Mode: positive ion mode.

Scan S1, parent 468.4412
101.0968 5 C6H13O+
109.1030 7
226.2160 100 C14H28NO+
227.2195 15
239.1433 4
244.2281 55 C14H30NO2+
245.2381 10
254.2502 12
Which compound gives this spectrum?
Likely formula C29H57NO3 ([M+H]+, ion C29H58NO3+). It comes off at 561 s.
Chance of each structure for C29H57NO3 [M+H]+: CCCCCCCCCCCCCCC(=O)NCCCCCCCCCCCCCC(=O)O (in silico) 0.14; none of these 0.86

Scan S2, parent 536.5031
117.0870 12
141.1330 12
236.2333 31
237.2391 15
250.2578 32
252.2623 17
262.2495 65
263.2414 14
264.2668 100 C18H34N+
265.2708 53
266.2710 11
276.2737 13
280.2587 16
282.2768 74 C18H36NO+
283.2471 15
291.2100 16
300.3082 13
307.1012 8
308.1216 15
314.3029 17 C19H40NO2+
342.2949 13
365.1723 13
371.1107 10
416.2484 11
426.7916 13
453.7857 7
475.3342 8
488.4813 8 C33H62NO+ (CH4O2 lost)
491.3565 10
494.8048 18
500.4818 28 C34H62NO+ (2 H2O lost)
515.4384 7
518.4912 98 C34H64NO2+ (H2O lost)
519.4904 92
520.5102 22
536.5054 22 C34H66NO3+ precursor
Annotation?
Fragments are those of a ceramide. Mass fits Cer 34:2;O2, C34H65NO3, as [M+H]+. It comes off at 568 s.

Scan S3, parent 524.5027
95.0882 5
109.1016 9 C8H13+
116.0786 11
131.1061 10 C7H15O2+
235.1958 13
242.2142 11
243.2252 12
247.2433 9 C18H31+
250.2591 13
252.2635 9
253.2756 10
264.2677 100 C18H34N+
265.1121 13
265.2674 28
270.2536 10
278.2824 46 C19H36N+
282.2784 10 C18H36NO+
283.2670 12
285.2549 7 C21H33+
293.3069 10
296.3042 8
297.2951 7
305.2449 9
308.2946 8 C20H38NO+
488.4820 16 C33H62NO+ (2 H2O lost)
506.4901 64 C33H64NO2+ (H2O lost)
507.4184 8
507.4969 50
521.2673 6
522.2805 7
522.6133 7
What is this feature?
Fragments are those of a ceramide. Mass fits Cer 33:1;O2, C33H65NO3, as [M+H]+. It comes off at 574 s.

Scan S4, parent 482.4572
87.0435 11 C4H7O2+
97.0616 4
111.0444 5 C6H7O2+
111.0823 5
124.0935 5
165.1590 5
179.1132 4
226.2169 100 C14H28NO+
227.2150 8
241.2060 5
244.2267 55 C14H30NO2+
245.2296 13
254.2455 32 C16H32NO+
255.2490 20
272.2582 16 C16H34NO2+
282.2767 6 C18H36NO+
297.1499 4
300.2840 5
345.1407 7
482.4625 11
Best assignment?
Likely formula C30H59NO3 ([M+H]+, ion C30H60NO3+). It comes off at 579 s.
Chance of each structure for C30H59NO3 [M+H]+: CCCCCCCCCCCCCCCC(=O)OCCNC(=O)CCCCCCCCCCC (in silico) 0.16; none of these 0.84

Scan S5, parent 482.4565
103.0762 4 C5H11O2+
167.1434 5 C11H19O+
226.2162 100 C14H28NO+
227.1975 7
227.2209 19
244.2257 65 C14H30NO2+
245.2244 6 C18H29+
246.2305 4
254.2486 23 C16H32NO+
255.2550 6
282.2821 5
482.4584 16 C30H60NO3+ precursor
Best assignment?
Likely formula C30H59NO3 ([M+H]+, ion C30H60NO3+). It comes off at 583 s.
Chance of each structure for C30H59NO3 [M+H]+: CCCCCCCCCCCCCCCC(=O)OCCNC(=O)CCCCCCCCCCC (in silico) 0.16; none of these 0.84

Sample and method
Source: Homo sapiens
Acquired on: maXis
Preparation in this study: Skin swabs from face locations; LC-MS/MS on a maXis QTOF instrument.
This injection: time: day 14, 0 hours after use; material: facial skin swab; treatment: Colgate facial cleanser
Data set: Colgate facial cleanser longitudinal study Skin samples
